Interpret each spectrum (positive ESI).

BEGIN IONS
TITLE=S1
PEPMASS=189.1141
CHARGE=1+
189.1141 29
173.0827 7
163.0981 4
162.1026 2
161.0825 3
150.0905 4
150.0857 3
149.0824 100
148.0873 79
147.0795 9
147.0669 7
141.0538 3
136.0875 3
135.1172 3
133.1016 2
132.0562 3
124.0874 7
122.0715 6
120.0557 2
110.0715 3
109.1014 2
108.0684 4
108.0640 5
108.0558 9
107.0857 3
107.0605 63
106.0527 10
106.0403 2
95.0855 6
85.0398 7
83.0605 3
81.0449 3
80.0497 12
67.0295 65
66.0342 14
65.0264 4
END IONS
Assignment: Composition C10H13N4+; not identified further. Confidence 0.97. RT = 7.6 min.
Assigned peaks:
  66.0342: C4H4N+
  67.0295: C3H3N2+
  80.0497: C5H6N+
  95.0855: C7H11+ (C3H2N4 lost)
  106.0527: C6H6N2+•
  107.0605: C6H7N2+ (C4H6N2 lost)
  108.0558: C5H6N3+ (C5H7N lost)
  122.0715: C6H8N3+ (C4H5N lost)
  124.0874: C6H10N3+ (C4H3N lost)
  147.0669: C7H7N4+ (C3H6 lost)
  148.0873: C8H10N3+ (C2H3N lost)
  149.0824: C7H9N4+ (C3H4 lost)
  163.0981: C8H11N4+ (C2H2 lost)
  173.0827: C9H9N4+ (CH4 lost)
  189.1141: precursor

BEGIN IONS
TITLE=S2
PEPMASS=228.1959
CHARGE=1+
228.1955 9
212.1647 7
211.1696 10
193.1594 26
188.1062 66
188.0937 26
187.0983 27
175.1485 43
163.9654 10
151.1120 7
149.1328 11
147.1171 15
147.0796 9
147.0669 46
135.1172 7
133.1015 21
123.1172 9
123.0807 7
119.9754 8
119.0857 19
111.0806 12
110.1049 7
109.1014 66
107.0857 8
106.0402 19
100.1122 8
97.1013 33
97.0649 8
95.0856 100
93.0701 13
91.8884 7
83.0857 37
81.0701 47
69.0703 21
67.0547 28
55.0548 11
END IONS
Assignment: Composition C13H26NO2+; not identified further. Confidence 0.99. RT = 7.6 min.
Assigned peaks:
  55.0548: C4H7+
  67.0547: C5H7+
  69.0703: C5H9+
  81.0701: C6H9+
  83.0857: C6H11+
  93.0701: C7H9+
  95.0856: C7H11+
  97.0649: C6H9O+
  97.1013: C7H13+
  107.0857: C8H11+
  109.1014: C8H13+
  111.0806: C7H11O+
  119.0857: C9H11+
  123.0807: C8H11O+
  123.1172: C9H15+
  133.1015: C10H13+ (C3H13NO2 lost)
  135.1172: C10H15+ (C3H11NO2 lost)
  147.1171: C11H15+ (C2H11NO2 lost)
  149.1328: C11H17+ (C2H9NO2 lost)
  151.1120: C10H15O+ (C3H11NO lost)
  175.1485: C13H19+ (2 H2O + NH3 lost)
  193.1594: C13H21O+ (H2O + NH3 lost)
  211.1696: C13H23O2+ (NH3 lost)
  212.1647: C12H22NO2+ (CH4 lost)
  228.1955: precursor

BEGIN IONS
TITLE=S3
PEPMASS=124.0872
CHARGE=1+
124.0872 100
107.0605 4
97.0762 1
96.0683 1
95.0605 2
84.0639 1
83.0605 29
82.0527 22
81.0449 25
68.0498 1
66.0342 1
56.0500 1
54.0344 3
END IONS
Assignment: Composition C6H10N3+; not identified further. Confidence 1.00. RT = 7.6 min.
Assigned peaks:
  54.0344: C3H4N+ (C3H6N2 lost)
  56.0500: C3H6N+ (C3H4N2 lost)
  68.0498: C4H6N+ (C2H4N2 lost)
  81.0449: C4H5N2+ (C2H5N lost)
  83.0605: C4H7N2+ (C2H3N lost)
  95.0605: C5H7N2+ (CH3N lost)
  107.0605: C6H7N2+ (NH3 lost)
  124.0872: precursor

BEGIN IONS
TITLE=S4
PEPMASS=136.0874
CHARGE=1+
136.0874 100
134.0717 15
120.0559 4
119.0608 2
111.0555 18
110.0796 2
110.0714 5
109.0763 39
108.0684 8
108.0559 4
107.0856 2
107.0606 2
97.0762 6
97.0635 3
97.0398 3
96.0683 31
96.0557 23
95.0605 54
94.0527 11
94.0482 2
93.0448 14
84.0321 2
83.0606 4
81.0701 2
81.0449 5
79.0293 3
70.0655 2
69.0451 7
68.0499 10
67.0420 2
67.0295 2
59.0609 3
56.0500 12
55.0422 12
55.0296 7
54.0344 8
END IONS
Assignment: Composition C7H10N3+; not identified further. Confidence 0.94. RT = 7.6 min.
Assigned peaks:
  54.0344: C3H4N+ (C4H6N2 lost)
  55.0296: C2H3N2+ (C5H7N lost)
  56.0500: C3H6N+ (C4H4N2 lost)
  59.0609: C2H7N2+ (C5H3N lost)
  68.0499: C4H6N+ (C3H4N2 lost)
  69.0451: C3H5N2+ (C4H5N lost)
  79.0293: C4H3N2+ (C3H7N lost)
  81.0449: C4H5N2+ (C3H5N lost)
  83.0606: C4H7N2+ (C3H3N lost)
  93.0448: C5H5N2+ (C2H5N lost)
  94.0527: C5H6N2+•
  95.0605: C5H7N2+ (C2H3N lost)
  96.0557: C4H6N3+ (C3H4 lost)
  97.0762: C5H9N2+ (C2HN lost)
  107.0606: C6H7N2+ (CH3N lost)
  108.0559: C5H6N3+ (C2H4 lost)
  108.0684: C6H8N2+•
  109.0763: C6H9N2+ (HCN lost)
  110.0714: C5H8N3+ (C2H2 lost)
  120.0559: C6H6N3+ (CH4 lost)
  136.0874: precursor

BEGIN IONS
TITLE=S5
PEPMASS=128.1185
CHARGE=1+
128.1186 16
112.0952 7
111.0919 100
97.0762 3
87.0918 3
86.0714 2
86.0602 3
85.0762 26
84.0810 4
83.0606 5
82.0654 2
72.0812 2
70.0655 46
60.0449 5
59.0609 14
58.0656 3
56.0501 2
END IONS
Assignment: Composition C6H14N3+; not identified further. Confidence 1.00. RT = 7.6 min.
Assigned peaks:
  59.0609: C2H7N2+ (C4H7N lost)
  70.0655: C4H8N+ (C2H6N2 lost)
  83.0606: C4H7N2+ (C2H7N lost)
  84.0810: C5H10N+ (CH4N2 lost)
  85.0762: C4H9N2+ (C2H5N lost)
  111.0919: C6H11N2+ (NH3 lost)
  128.1186: precursor
Chance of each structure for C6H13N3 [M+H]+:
  10% 2-(2-methyl-4,5-dihydroimidazol-1-yl)ethanamine, CC1=NCCN1CCN
  90% other

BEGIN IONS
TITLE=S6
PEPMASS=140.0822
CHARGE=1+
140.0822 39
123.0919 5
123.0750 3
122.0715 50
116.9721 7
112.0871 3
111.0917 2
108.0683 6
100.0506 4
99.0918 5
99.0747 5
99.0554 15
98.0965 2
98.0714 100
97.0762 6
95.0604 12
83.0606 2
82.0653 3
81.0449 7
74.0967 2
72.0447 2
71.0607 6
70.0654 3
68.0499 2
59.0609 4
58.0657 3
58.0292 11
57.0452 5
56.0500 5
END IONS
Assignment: Likely formula C6H9N3O ([M+H]+, ion C6H10N3O+). Confidence 0.85. RT = 7.7 min.
Assigned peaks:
  56.0500: C3H6N+ (C3H4N2O lost)
  57.0452: C2H5N2+ (C4H5NO lost)
  58.0292: C2H4NO+ (C4H6N2 lost)
  71.0607: C3H7N2+ (C3H3NO lost)
  81.0449: C4H5N2+ (C2H5NO lost)
  95.0604: C5H7N2+ (CH3NO lost)
  97.0762: C5H9N2+ (HNCO lost)
  98.0714: C4H8N3+ (C2H2O lost)
  99.0554: C4H7N2O+ (C2H3N lost)
  122.0715: C6H8N3+ (H2O lost)
  140.0822: precursor

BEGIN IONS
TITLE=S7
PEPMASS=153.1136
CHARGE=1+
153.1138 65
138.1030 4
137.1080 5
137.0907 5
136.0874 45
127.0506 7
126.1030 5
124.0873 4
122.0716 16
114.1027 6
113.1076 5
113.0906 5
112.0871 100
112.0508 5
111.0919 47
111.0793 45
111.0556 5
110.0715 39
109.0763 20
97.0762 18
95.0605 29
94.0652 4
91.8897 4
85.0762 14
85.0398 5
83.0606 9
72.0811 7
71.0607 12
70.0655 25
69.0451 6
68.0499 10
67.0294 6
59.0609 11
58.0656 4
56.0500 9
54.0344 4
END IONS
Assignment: Composition C7H13N4+; not identified further. Confidence 0.98. RT = 7.7 min.
Assigned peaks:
  56.0500: C3H6N+ (C4H7N3 lost)
  59.0609: C2H7N2+ (C5H6N2 lost)
  67.0294: C3H3N2+ (C4H10N2 lost)
  68.0499: C4H6N+ (C3H7N3 lost)
  69.0451: C3H5N2+ (C4H8N2 lost)
  70.0655: C4H8N+ (C3H5N3 lost)
  71.0607: C3H7N2+ (C4H6N2 lost)
  72.0811: C4H10N+ (C3H3N3 lost)
  83.0606: C4H7N2+ (C3H6N2 lost)
  85.0762: C4H9N2+ (C3H4N2 lost)
  94.0652: C6H8N+ (CH5N3 lost)
  95.0605: C5H7N2+ (C2H6N2 lost)
  97.0762: C5H9N2+ (C2H4N2 lost)
  109.0763: C6H9N2+ (CH4N2 lost)
  110.0715: C5H8N3+ (C2H5N lost)
  111.0919: C6H11N2+ (CH2N2 lost)
  112.0871: C5H10N3+ (C2H3N lost)
  113.1076: C6H13N2+ (CN2 lost)
  114.1027: C5H12N3+ (C2HN lost)
  122.0716: C6H8N3+ (CH5N lost)
  124.0873: C6H10N3+ (CH3N lost)
  126.1030: C6H12N3+ (HCN lost)
  136.0874: C7H10N3+ (NH3 lost)
  153.1138: precursor

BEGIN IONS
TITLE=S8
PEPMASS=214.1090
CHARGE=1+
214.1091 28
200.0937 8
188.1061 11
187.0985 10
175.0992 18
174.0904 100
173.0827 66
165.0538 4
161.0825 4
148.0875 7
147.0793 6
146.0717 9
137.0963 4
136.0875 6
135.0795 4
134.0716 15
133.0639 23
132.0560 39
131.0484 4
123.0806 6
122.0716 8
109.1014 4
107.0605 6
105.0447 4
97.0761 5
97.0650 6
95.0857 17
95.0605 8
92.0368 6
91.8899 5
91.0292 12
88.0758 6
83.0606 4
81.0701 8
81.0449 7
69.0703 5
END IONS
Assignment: Composition C11H12N5+; not identified further. Confidence 0.96. RT = 7.7 min.
Assigned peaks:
  69.0703: C5H9+
  81.0449: C4H5N2+
  81.0701: C6H9+
  83.0606: C4H7N2+
  91.0292: C5H3N2+
  95.0605: C5H7N2+
  97.0761: C5H9N2+
  105.0447: C6H5N2+
  107.0605: C6H7N2+
  122.0716: C6H8N3+ (C5H4N2 lost)
  132.0560: C7H6N3+ (C4H6N2 lost)
  133.0639: C7H7N3+•
  134.0716: C7H8N3+ (C4H4N2 lost)
  136.0875: C7H10N3+ (C4H2N2 lost)
  146.0717: C8H8N3+ (C3H4N2 lost)
  148.0875: C8H10N3+ (C3H2N2 lost)
  173.0827: C9H9N4+ (C2H3N lost)
  174.0904: C9H10N4+•
  187.0985: C10H11N4+ (HCN lost)
  188.1061: C10H12N4+•
  200.0937: C10H10N5+ (CH2 lost)
  214.1091: precursor

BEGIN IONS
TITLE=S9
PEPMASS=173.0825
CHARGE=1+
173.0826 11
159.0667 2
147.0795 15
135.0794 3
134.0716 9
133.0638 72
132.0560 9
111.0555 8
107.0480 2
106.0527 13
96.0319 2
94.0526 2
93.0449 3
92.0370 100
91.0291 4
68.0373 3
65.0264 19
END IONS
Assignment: Composition C9H9N4+; not identified further. May be an in-source fragment. Confidence 0.90. RT = 7.7 min.
Assigned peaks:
  65.0264: C4H3N+•
  92.0370: C5H4N2+•
  106.0527: C6H6N2+•
  132.0560: C7H6N3+ (C2H3N lost)
  133.0638: C7H7N3+•
  134.0716: C7H8N3+ (C2HN lost)
  147.0795: C8H9N3+•
  173.0826: precursor

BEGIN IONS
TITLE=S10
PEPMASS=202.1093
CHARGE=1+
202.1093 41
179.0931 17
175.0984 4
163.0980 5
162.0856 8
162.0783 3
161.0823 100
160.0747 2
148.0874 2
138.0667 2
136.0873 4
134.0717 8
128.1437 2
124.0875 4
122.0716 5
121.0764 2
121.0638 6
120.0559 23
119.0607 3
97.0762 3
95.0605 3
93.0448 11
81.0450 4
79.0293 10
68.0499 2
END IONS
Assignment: Composition C10H12N5+; not identified further. Confidence 0.99. RT = 7.7 min.
Assigned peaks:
  79.0293: C4H3N2+
  93.0448: C5H5N2+
  120.0559: C6H6N3+ (C4H6N2 lost)
  122.0716: C6H8N3+ (C4H4N2 lost)
  134.0717: C7H8N3+ (C3H4N2 lost)
  136.0873: C7H10N3+ (C3H2N2 lost)
  161.0823: C8H9N4+ (C2H3N lost)
  163.0980: C8H11N4+ (C2HN lost)
  202.1093: precursor

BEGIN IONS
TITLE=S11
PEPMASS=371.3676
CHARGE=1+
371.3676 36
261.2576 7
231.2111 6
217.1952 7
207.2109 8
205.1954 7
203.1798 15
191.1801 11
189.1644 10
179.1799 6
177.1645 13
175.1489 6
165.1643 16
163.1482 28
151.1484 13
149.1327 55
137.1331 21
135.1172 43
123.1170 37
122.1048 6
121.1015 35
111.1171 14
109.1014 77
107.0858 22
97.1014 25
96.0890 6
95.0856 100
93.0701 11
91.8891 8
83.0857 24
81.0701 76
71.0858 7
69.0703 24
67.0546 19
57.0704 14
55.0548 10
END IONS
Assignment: Composition C27H47+; not identified further. Class: Steroids and steroid derivatives. Confidence 1.00. RT = 7.7 min.
Assigned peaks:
  55.0548: C4H7+
  57.0704: C4H9+
  67.0546: C5H7+
  69.0703: C5H9+
  71.0858: C5H11+
  81.0701: C6H9+
  83.0857: C6H11+
  93.0701: C7H9+
  95.0856: C7H11+
  97.1014: C7H13+
  107.0858: C8H11+
  109.1014: C8H13+
  111.1171: C8H15+
  121.1015: C9H13+
  123.1170: C9H15+
  135.1172: C10H15+
  137.1331: C10H17+
  149.1327: C11H17+
  151.1484: C11H19+
  163.1482: C12H19+
  165.1643: C12H21+
  175.1489: C13H19+
  177.1645: C13H21+
  179.1799: C13H23+
  189.1644: C14H21+
  191.1801: C14H23+
  203.1798: C15H23+
  205.1954: C15H25+
  207.2109: C15H27+
  217.1952: C16H25+
  231.2111: C17H27+
  261.2576: C19H33+
  371.3676: precursor

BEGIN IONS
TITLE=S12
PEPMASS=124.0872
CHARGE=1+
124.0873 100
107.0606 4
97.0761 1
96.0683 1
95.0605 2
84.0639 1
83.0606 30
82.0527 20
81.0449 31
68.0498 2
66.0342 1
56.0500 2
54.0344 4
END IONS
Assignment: Composition C6H10N3+; not identified further. Confidence 1.00. RT = 7.8 min.
Assigned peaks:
  54.0344: C3H4N+ (C3H6N2 lost)
  56.0500: C3H6N+ (C3H4N2 lost)
  68.0498: C4H6N+ (C2H4N2 lost)
  81.0449: C4H5N2+ (C2H5N lost)
  83.0606: C4H7N2+ (C2H3N lost)
  95.0605: C5H7N2+ (CH3N lost)
  107.0606: C6H7N2+ (NH3 lost)
  124.0873: precursor

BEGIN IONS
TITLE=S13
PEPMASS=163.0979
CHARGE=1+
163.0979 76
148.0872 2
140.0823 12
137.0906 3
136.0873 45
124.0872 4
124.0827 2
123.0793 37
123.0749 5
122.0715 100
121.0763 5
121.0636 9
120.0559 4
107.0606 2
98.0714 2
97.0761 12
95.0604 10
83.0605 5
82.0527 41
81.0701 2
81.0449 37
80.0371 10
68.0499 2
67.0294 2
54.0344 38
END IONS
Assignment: Composition C8H11N4+; not identified further. Confidence 1.00. RT = 7.8 min.
Assigned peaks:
  54.0344: C3H4N+
  80.0371: C4H4N2+•
  81.0449: C4H5N2+ (C4H6N2 lost)
  83.0605: C4H7N2+ (C4H4N2 lost)
  95.0604: C5H7N2+ (C3H4N2 lost)
  97.0761: C5H9N2+ (C3H2N2 lost)
  120.0559: C6H6N3+ (C2H5N lost)
  121.0763: C7H9N2+ (CH2N2 lost)
  122.0715: C6H8N3+ (C2H3N lost)
  123.0793: C6H9N3+•
  136.0873: C7H10N3+ (HCN lost)
  163.0979: precursor

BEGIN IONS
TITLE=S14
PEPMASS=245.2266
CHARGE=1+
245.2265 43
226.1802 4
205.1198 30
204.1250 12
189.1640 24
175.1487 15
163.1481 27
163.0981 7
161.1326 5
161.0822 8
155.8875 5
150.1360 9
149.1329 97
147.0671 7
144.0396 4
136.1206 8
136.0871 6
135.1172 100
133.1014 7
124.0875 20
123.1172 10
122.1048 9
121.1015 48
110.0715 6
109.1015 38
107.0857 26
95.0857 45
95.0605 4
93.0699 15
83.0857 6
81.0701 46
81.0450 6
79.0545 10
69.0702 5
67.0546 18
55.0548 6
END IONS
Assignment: Composition C18H29+; not identified further. Confidence 1.00. RT = 7.8 min.
Assigned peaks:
  55.0548: C4H7+
  67.0546: C5H7+
  69.0702: C5H9+
  79.0545: C6H7+
  81.0701: C6H9+
  83.0857: C6H11+
  93.0699: C7H9+
  95.0857: C7H11+
  107.0857: C8H11+
  109.1015: C8H13+
  121.1015: C9H13+
  123.1172: C9H15+
  133.1014: C10H13+
  135.1172: C10H15+
  149.1329: C11H17+ (C7H12 lost)
  161.1326: C12H17+ (C6H12 lost)
  163.1481: C12H19+ (C6H10 lost)
  175.1487: C13H19+ (C5H10 lost)
  189.1640: C14H21+ (C4H8 lost)
  245.2265: precursor

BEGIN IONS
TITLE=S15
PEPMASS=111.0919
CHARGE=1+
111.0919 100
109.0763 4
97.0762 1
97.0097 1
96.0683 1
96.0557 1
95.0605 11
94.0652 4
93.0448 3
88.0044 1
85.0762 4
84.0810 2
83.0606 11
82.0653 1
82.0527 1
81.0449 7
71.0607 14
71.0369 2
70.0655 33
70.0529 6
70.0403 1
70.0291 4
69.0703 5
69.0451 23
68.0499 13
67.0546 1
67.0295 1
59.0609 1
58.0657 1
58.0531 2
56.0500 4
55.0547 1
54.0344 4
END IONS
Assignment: Composition C6H11N2+; not identified further. Confidence 1.00. RT = 7.9 min.
Assigned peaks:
  54.0344: C3H4N+ (C3H7N lost)
  55.0547: C4H7+ (C2H4N2 lost)
  56.0500: C3H6N+ (C3H5N lost)
  68.0499: C4H6N+ (C2H5N lost)
  69.0451: C3H5N2+ (C3H6 lost)
  69.0703: C5H9+ (CH2N2 lost)
  70.0655: C4H8N+ (C2H3N lost)
  71.0607: C3H7N2+ (C3H4 lost)
  81.0449: C4H5N2+ (C2H6 lost)
  83.0606: C4H7N2+ (C2H4 lost)
  84.0810: C5H10N+ (HCN lost)
  85.0762: C4H9N2+ (C2H2 lost)
  94.0652: C6H8N+ (NH3 lost)
  95.0605: C5H7N2+ (CH4 lost)
  111.0919: precursor

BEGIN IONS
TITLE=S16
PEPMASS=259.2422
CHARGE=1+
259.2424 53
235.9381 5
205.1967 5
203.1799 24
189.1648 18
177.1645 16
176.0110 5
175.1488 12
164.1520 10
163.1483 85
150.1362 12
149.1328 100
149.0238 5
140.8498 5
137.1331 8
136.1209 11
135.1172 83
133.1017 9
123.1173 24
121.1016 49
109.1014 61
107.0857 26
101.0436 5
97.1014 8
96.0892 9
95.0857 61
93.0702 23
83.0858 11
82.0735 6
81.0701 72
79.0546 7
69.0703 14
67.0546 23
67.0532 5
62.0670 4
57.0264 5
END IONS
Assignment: Composition C19H31+; not identified further. Confidence 1.00. RT = 7.9 min.
Assigned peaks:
  67.0546: C5H7+
  69.0703: C5H9+
  79.0546: C6H7+
  81.0701: C6H9+
  83.0858: C6H11+
  93.0702: C7H9+
  95.0857: C7H11+
  97.1014: C7H13+
  107.0857: C8H11+
  109.1014: C8H13+
  121.1016: C9H13+
  123.1173: C9H15+
  133.1017: C10H13+
  135.1172: C10H15+
  137.1331: C10H17+
  149.1328: C11H17+
  163.1483: C12H19+ (C7H12 lost)
  175.1488: C13H19+ (C6H12 lost)
  177.1645: C13H21+ (C6H10 lost)
  189.1648: C14H21+ (C5H10 lost)
  203.1799: C15H23+ (C4H8 lost)
  259.2424: precursor

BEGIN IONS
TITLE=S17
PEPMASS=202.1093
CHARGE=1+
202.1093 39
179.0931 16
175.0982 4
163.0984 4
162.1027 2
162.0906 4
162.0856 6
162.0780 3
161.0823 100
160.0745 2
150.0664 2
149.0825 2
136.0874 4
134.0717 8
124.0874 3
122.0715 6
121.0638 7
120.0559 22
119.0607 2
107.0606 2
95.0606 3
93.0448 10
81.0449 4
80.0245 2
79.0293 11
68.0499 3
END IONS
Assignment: Composition C10H12N5+; not identified further. Confidence 0.99. RT = 7.9 min.
Assigned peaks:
  79.0293: C4H3N2+
  81.0449: C4H5N2+
  93.0448: C5H5N2+
  120.0559: C6H6N3+ (C4H6N2 lost)
  122.0715: C6H8N3+ (C4H4N2 lost)
  134.0717: C7H8N3+ (C3H4N2 lost)
  136.0874: C7H10N3+ (C3H2N2 lost)
  161.0823: C8H9N4+ (C2H3N lost)
  202.1093: precursor

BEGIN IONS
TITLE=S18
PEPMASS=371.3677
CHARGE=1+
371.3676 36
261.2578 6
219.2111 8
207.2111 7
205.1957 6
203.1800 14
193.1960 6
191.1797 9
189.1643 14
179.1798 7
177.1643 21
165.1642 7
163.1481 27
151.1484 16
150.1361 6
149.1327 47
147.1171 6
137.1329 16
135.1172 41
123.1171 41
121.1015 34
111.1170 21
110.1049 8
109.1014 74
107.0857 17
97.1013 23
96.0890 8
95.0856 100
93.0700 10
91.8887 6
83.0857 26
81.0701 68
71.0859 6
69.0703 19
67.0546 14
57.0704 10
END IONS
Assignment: Composition C27H47+; not identified further. Class: Steroids and steroid derivatives. Confidence 1.00. RT = 7.9 min.
Assigned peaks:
  57.0704: C4H9+
  67.0546: C5H7+
  69.0703: C5H9+
  71.0859: C5H11+
  81.0701: C6H9+
  83.0857: C6H11+
  93.0700: C7H9+
  95.0856: C7H11+
  97.1013: C7H13+
  107.0857: C8H11+
  109.1014: C8H13+
  111.1170: C8H15+
  121.1015: C9H13+
  123.1171: C9H15+
  135.1172: C10H15+
  137.1329: C10H17+
  147.1171: C11H15+
  149.1327: C11H17+
  151.1484: C11H19+
  163.1481: C12H19+
  165.1642: C12H21+
  177.1643: C13H21+
  179.1798: C13H23+
  189.1643: C14H21+
  191.1797: C14H23+
  193.1960: C14H25+
  203.1800: C15H23+
  205.1957: C15H25+
  207.2111: C15H27+
  219.2111: C16H27+
  261.2578: C19H33+
  371.3676: precursor

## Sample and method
Organism: Homo sapiens
MS platform: Q Exactive
Study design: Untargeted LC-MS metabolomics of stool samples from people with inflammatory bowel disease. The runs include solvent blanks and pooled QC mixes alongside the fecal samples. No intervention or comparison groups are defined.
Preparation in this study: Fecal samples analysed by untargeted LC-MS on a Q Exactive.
Clinical group: inflammatory bowel disease
Material: feces
Title: IBD Stool Samples Metabolomics
Accession: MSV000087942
